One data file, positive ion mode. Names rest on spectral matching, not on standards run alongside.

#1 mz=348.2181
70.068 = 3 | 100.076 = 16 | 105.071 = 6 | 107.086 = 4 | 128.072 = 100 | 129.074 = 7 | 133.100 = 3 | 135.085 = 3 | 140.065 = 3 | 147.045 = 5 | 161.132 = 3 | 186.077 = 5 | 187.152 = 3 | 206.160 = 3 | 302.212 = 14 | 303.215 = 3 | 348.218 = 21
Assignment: C20H30NO4+; most likely C20H29NO4 as [M+H]+. No structure assigned. Likely class: Prenol lipids. (p = 0.87). Elutes at 4.6 min.
Ranked candidates for C20H29NO4 [M+H]+: C=C1CCCC2(C)CC3OC(=O)C(CN4CCCC4C(=O)O)C3CC12 (29%) | CC1=CC2OC(=O)C(CN3CCCC3C(=O)O)C2CCC(C)=CCC1 (22%) | not listed (49%)
Assigned peaks: 100.076 C5H10NO+ | 105.071 C8H9+ | 107.086 C8H11+ | 128.072 C6H10NO2+ | 147.045 C9H7O2+ | 186.077 C8H12NO4+ | 302.212 C19H28NO2+ loss of CH2O2 | 348.218 C20H30NO4+ precursor

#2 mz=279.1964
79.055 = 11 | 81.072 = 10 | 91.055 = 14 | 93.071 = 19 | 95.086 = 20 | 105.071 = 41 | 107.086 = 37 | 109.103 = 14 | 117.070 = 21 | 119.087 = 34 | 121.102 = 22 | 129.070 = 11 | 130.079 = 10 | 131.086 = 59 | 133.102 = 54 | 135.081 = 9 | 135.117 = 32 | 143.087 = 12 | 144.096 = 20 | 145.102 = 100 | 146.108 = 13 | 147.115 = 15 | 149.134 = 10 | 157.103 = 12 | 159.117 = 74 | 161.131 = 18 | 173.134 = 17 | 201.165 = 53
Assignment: The ion is C17H27O3+. (p = 1.00). Elutes at 5.0 min.
Assigned peaks: 79.055 C6H7+ | 91.055 C7H7+ | 93.071 C7H9+ | 95.086 C7H11+ | 105.071 C8H9+ | 107.086 C8H11+ | 109.103 C8H13+ | 117.070 C9H9+ | 119.087 C9H11+ | 121.102 C9H13+ | 129.070 C10H9+ | 131.086 C10H11+ | 133.102 C10H13+ | 135.081 C9H11O+ | 135.117 C10H15+ | 143.087 C11H11+ | 145.102 C11H13+ | 159.117 C12H15+ | 173.134 C13H17+ | 201.165 C15H21+ loss of C2H6O3

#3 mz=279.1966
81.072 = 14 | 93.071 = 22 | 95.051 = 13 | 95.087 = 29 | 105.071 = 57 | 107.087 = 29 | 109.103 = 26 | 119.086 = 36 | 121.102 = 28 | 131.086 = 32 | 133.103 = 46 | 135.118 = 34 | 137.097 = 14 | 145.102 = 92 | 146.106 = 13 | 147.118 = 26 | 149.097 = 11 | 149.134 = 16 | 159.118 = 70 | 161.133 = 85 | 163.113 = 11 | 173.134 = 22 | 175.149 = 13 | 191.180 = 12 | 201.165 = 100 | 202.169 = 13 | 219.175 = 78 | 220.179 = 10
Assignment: The ion is C17H27O3+. (p = 1.00). Elutes at 5.5 min.
Assigned peaks: 93.071 C7H9+ | 95.087 C7H11+ | 105.071 C8H9+ | 107.087 C8H11+ | 109.103 C8H13+ | 119.086 C9H11+ | 121.102 C9H13+ | 131.086 C10H11+ | 133.103 C10H13+ | 135.118 C10H15+ | 137.097 C9H13O+ | 145.102 C11H13+ | 147.118 C11H15+ | 149.097 C10H13O+ | 159.118 C12H15+ | 161.133 C12H17+ | 163.113 C11H15O+ | 173.134 C13H17+ | 175.149 C13H19+ | 191.180 C14H23+ loss of C3H4O3 | 201.165 C15H21+ loss of C2H6O3 | 219.175 C15H23O+ loss of C2H4O2

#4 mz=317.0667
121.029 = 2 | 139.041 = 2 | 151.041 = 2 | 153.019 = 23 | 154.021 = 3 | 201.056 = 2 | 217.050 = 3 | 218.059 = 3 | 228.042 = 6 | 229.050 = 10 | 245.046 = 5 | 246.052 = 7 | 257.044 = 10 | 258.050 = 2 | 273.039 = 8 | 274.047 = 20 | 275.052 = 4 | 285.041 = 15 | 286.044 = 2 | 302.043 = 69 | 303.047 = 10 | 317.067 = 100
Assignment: The ion is C16H13O7+. (p = 1.00). Elutes at 4.2 min.
Assigned peaks: 153.019 C7H5O4+ | 217.050 C12H9O4+ | 229.050 C13H9O4+ loss of C3H4O3 | 245.046 C13H9O5+ loss of C3H4O2 | 285.041 C15H9O6+ loss of CH4O | 302.043 C15H10O7+• | 317.067 C16H13O7+ precursor

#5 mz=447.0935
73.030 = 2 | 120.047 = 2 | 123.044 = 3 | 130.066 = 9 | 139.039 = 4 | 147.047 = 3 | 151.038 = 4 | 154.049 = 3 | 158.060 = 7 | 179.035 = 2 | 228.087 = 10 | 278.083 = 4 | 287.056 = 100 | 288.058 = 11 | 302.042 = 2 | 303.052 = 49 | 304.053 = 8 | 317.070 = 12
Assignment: The ion is C21H19O11+. (p = 0.97). Elutes at 4.4 min.
Assigned peaks: 139.039 C7H7O3+ | 287.056 C15H11O6+ | 303.052 C15H11O7+

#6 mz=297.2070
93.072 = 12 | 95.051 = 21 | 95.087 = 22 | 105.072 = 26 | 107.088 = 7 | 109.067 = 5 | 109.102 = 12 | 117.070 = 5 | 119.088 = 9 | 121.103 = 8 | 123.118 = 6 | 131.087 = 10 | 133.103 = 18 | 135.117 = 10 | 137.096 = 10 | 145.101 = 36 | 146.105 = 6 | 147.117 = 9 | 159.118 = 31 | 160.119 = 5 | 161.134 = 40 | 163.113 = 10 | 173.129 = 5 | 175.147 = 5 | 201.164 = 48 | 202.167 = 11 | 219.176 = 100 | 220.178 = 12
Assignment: The ion is C17H29O4+. Another ion of the same compound would help confirm this. (p = 0.92). Elutes at 5.5 min.
Assigned peaks: 109.102 C8H13+ | 117.070 C9H9+ | 123.118 C9H15+ | 131.087 C10H11+ | 135.117 C10H15+ | 137.096 C9H13O+ | 145.101 C11H13+ | 147.117 C11H15+ | 159.118 C12H15+ | 161.134 C12H17+ | 163.113 C11H15O+ | 219.176 C15H23O+ loss of C2H6O3

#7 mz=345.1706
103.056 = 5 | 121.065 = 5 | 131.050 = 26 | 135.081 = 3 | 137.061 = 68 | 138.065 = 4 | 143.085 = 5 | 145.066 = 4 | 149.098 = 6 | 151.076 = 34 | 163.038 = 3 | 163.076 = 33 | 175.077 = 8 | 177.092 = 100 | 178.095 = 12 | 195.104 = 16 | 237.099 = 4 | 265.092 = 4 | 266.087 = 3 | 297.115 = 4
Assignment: C20H25O5+; most likely C20H24O5 as [M+H]+. No structure assigned. (p = 0.92). Elutes at 4.1 min.
Assigned peaks: 121.065 C8H9O+ | 131.050 C9H7O+ | 137.061 C8H9O2+ | 149.098 C10H13O+ | 151.076 C9H11O2+ | 163.076 C10H11O2+ | 175.077 C11H11O2+ | 177.092 C11H13O2+ | 297.115 C18H17O4+ loss of C2H8O

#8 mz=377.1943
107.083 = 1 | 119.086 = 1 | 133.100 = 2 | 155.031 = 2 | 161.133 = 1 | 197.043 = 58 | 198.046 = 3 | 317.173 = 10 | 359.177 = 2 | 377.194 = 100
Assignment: C19H30NaO6+; most likely C19H30O6 as [M+Na]+. No structure assigned. (p = 0.92). Elutes at 5.8 min.
Assigned peaks: 197.043 C7H10NaO5+ | 317.173 C17H26NaO4+ loss of C2H4O2 | 377.194 C19H30NaO6+ precursor

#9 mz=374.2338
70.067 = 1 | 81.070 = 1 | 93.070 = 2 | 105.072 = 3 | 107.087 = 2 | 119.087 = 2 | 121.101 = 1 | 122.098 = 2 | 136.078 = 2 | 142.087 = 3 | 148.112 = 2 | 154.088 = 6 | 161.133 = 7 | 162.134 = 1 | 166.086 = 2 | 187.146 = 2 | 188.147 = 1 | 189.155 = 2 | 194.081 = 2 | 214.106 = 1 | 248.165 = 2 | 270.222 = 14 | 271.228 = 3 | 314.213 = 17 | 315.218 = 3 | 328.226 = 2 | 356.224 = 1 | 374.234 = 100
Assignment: The ion is C22H32NO4+. (p = 0.92). Elutes at 4.8 min.
Assigned peaks: 81.070 C6H9+ | 93.070 C7H9+ | 107.087 C8H11+ | 119.087 C9H11+ | 122.098 C8H12N+ | 142.087 C7H12NO2+ | 154.088 C8H12NO2+ | 161.133 C12H17+ | 248.165 C15H22NO2+ | 270.222 C19H28N+ | 314.213 C20H28NO2+ loss of C2H4O2 | 356.224 C22H30NO3+ loss of H2O | 374.234 C22H32NO4+ precursor

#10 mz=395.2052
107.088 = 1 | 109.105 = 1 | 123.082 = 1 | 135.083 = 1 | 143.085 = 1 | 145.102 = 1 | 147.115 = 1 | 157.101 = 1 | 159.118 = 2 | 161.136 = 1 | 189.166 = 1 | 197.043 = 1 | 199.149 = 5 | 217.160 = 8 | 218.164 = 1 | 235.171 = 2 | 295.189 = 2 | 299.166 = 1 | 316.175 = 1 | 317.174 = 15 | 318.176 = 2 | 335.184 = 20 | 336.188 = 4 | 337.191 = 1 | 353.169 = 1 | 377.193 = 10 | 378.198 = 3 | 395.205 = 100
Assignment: C19H32NaO7+; most likely C19H32O7 as [M+Na]+. No structure assigned. Likely class: Prenol lipids. (p = 0.97). Elutes at 5.5 min.
Assigned peaks: 143.085 C11H11+ | 157.101 C12H13+ | 159.118 C12H15+ | 189.166 C14H21+ | 197.043 C7H10NaO5+ | 199.149 C15H19+ | 217.160 C15H21O+ | 235.171 C15H23O2+ | 295.189 C15H28NaO4+ | 317.174 C17H26NaO4+ loss of C2H6O3 | 335.184 C17H28NaO5+ loss of C2H4O2 | 395.205 C19H32NaO7+ precursor

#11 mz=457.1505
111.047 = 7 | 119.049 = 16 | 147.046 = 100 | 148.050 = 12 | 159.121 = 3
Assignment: No confident match or formula. Elutes at 5.7 min.

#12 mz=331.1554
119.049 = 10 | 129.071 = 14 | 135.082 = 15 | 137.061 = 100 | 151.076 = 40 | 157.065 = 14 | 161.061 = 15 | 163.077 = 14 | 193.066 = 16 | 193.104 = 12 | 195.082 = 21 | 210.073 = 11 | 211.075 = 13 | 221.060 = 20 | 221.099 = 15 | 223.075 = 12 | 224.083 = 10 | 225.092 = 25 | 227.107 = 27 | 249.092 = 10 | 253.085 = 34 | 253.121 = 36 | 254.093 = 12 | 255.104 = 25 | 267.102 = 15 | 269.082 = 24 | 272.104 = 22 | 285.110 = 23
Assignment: C19H23O5+; most likely C19H22O5 as [M+H]+. No structure assigned. (p = 0.96). Elutes at 4.2 min.
Assigned peaks: 129.071 C10H9+ | 135.082 C9H11O+ | 137.061 C8H9O2+ | 151.076 C9H11O2+ | 157.065 C11H9O+ | 161.061 C10H9O2+ | 163.077 C10H11O2+ | 195.082 C14H11O+ | 225.092 C15H13O2+ | 227.107 C15H15O2+ | 249.092 C17H13O2+ loss of C2H10O3 | 255.104 C16H15O3+ loss of C3H8O2 | 269.082 C16H13O4+ loss of C3H10O

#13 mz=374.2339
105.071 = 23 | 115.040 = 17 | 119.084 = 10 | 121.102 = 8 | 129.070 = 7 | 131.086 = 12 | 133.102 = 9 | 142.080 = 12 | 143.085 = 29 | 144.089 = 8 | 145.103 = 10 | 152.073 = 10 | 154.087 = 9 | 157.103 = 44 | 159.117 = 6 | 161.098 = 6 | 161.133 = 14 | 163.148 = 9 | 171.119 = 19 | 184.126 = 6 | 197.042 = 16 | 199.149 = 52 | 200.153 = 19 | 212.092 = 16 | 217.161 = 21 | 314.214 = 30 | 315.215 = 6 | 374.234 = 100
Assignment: The ion is C22H32NO4+. (p = 0.94). Elutes at 5.1 min.
Assigned peaks: 105.071 C8H9+ | 115.040 C5H7O3+ | 121.102 C9H13+ | 129.070 C10H9+ | 131.086 C10H11+ | 133.102 C10H13+ | 143.085 C11H11+ | 145.103 C11H13+ | 154.087 C8H12NO2+ | 157.103 C12H13+ | 161.133 C12H17+ | 171.119 C13H15+ | 184.126 C14H16+• | 199.149 C15H19+ | 212.092 C10H14NO4+ | 217.161 C15H21O+ | 314.214 C20H28NO2+ loss of C2H4O2 | 374.234 C22H32NO4+ precursor

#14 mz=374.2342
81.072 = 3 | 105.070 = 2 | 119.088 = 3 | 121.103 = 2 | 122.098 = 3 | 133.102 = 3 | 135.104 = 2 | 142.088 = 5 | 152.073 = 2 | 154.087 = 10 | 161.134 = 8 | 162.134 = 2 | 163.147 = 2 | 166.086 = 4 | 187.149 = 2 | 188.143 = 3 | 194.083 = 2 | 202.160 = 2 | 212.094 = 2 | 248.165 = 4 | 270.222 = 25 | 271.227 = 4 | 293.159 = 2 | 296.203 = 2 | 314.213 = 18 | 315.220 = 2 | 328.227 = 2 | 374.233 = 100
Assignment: The ion is C22H32NO4+. (p = 0.92). Elutes at 4.8 min.
Assigned peaks: 105.070 C8H9+ | 121.103 C9H13+ | 133.102 C10H13+ | 142.088 C7H12NO2+ | 154.087 C8H12NO2+ | 161.134 C12H17+ | 166.086 C9H12NO2+ | 187.149 C14H19+ | 194.083 C10H12NO3+ | 202.160 C14H20N+ | 212.094 C10H14NO4+ | 270.222 C19H28N+ | 296.203 C20H26NO+ loss of C2H6O3 | 314.213 C20H28NO2+ loss of C2H4O2

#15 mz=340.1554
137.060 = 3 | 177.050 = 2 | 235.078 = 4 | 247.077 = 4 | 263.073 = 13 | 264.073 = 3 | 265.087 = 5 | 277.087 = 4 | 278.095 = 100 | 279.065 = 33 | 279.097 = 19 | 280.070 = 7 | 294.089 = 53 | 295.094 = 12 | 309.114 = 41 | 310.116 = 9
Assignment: [M+H]+, C20H21NO4, c12cc3c(cc1OCO2)CC1c2c(cc(OC)c(OC)c2-3)CCN1C, Nantenine [level 2]. Elutes at 4.4 min.
Assigned peaks: 235.078 C16H11O2+ | 247.077 C17H11O2+ loss of C3H11NO2 | 263.073 C17H11O3+ loss of C3H11NO | 265.087 C17H13O3+ loss of C3H9NO | 277.087 C18H13O3+ loss of C2H9NO | 278.095 C18H14O3+• | 294.089 C18H14O4+• | 309.114 C19H17O4+ loss of CH5N

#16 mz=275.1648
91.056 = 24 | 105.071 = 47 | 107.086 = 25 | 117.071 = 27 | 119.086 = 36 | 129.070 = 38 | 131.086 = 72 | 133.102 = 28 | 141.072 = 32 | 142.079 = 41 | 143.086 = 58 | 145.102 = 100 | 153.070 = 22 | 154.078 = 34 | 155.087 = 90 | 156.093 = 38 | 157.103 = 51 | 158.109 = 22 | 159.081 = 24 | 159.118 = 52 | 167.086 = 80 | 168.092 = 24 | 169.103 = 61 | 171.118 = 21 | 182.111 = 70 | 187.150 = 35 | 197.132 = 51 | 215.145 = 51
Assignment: The ion is C17H23O3+. (p = 1.00). Elutes at 5.2 min.
Assigned peaks: 105.071 C8H9+ | 107.086 C8H11+ | 117.071 C9H9+ | 119.086 C9H11+ | 129.070 C10H9+ | 131.086 C10H11+ | 133.102 C10H13+ | 142.079 C11H10+• | 143.086 C11H11+ | 145.102 C11H13+ | 154.078 C12H10+• | 155.087 C12H11+ | 157.103 C12H13+ | 158.109 C12H14+• | 159.081 C11H11O+ | 159.118 C12H15+ | 169.103 C13H13+ | 171.118 C13H15+ | 187.150 C14H19+ loss of C3H4O3 | 215.145 C15H19O+ loss of C2H4O2

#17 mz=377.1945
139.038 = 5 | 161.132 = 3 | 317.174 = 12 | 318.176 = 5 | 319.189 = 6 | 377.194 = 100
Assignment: The ion is C19H30NaO6+. (p = 0.97). Elutes at 5.7 min.
Ranked candidates for C19H30O6 [M+Na]+: Cytospolide C, CCCCCC1OC(=O)C(C)C(OC(C)=O)C=CCCC1OC(C)=O (12%) | CC(=O)OC1(C)CCC2C(C)(C(=O)O)CCCC2(C)C1CCC(=O)O (3%) | not listed (85%)
Assigned peaks: 139.038 C5H8NaO3+ | 317.174 C17H26NaO4+ loss of C2H4O2 | 319.189 C17H28NaO4+ loss of C2H2O2 | 377.194 C19H30NaO6+ precursor

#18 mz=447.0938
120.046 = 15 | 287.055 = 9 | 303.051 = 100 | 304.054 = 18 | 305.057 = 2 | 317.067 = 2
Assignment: The ion is C21H19O11+. (p = 0.99). Elutes at 4.3 min.
Assigned peaks: 303.051 C15H11O7+

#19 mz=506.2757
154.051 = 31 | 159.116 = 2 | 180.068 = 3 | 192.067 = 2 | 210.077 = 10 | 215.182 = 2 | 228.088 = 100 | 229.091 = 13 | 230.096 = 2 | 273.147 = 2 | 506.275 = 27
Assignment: No confident match or formula. Elutes at 5.3 min.

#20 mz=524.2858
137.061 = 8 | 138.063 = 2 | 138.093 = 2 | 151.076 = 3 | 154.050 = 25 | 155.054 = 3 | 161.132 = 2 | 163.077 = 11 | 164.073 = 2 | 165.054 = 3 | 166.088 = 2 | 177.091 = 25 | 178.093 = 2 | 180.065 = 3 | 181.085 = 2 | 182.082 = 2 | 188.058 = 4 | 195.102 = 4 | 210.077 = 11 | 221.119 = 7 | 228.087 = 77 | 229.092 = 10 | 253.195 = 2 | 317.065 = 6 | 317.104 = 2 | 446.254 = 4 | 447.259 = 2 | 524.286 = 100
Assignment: No annotation. Elutes at 4.0 min.

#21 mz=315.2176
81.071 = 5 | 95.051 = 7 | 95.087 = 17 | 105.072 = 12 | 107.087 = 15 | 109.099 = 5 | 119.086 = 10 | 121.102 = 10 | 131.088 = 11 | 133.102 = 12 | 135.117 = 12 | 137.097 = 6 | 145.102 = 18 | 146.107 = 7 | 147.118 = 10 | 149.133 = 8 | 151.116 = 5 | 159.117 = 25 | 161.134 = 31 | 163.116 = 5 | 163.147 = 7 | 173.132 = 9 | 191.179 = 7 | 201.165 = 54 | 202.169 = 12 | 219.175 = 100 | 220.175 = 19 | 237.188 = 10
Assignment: C17H31O5+; most likely C17H30O5 as [M+H]+. No structure assigned. Likely class: Prenol lipids. (p = 0.93). Elutes at 5.5 min.
Assigned peaks: 81.071 C6H9+ | 95.087 C7H11+ | 107.087 C8H11+ | 119.086 C9H11+ | 121.102 C9H13+ | 133.102 C10H13+ | 135.117 C10H15+ | 137.097 C9H13O+ | 145.102 C11H13+ | 147.118 C11H15+ | 149.133 C11H17+ | 159.117 C12H15+ | 161.134 C12H17+ | 201.165 C15H21+ | 219.175 C15H23O+ loss of C2H8O4

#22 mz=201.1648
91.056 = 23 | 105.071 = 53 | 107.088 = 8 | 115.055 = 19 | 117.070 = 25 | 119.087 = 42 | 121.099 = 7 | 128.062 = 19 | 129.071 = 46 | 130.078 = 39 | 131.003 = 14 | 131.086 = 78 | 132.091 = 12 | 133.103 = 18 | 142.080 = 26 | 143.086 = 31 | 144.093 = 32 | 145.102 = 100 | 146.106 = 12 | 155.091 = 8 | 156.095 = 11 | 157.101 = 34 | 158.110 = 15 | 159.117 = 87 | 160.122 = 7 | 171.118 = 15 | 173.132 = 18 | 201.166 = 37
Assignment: The ion is C15H21+. (p = 1.00). Elutes at 5.7 min.
Assigned peaks: 105.071 C8H9+ loss of C7H12 | 115.055 C9H7+ loss of C6H14 | 117.070 C9H9+ loss of C6H12 | 129.071 C10H9+ loss of C5H12 | 130.078 C10H10+• | 131.086 C10H11+ loss of C5H10 | 133.103 C10H13+ loss of C5H8 | 143.086 C11H11+ loss of C4H10 | 144.093 C11H12+• | 145.102 C11H13+ loss of C4H8 | 157.101 C12H13+ loss of C3H8 | 158.110 C12H14+• | 159.117 C12H15+ loss of C3H6 | 171.118 C13H15+ loss of C2H6 | 201.166 C15H21+ precursor

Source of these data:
Source given for the study: food metagenome
Instrument: maXis
Sample: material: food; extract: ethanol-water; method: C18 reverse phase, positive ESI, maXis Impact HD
Title: GFOP - Food - Plate1-26;28
Accession: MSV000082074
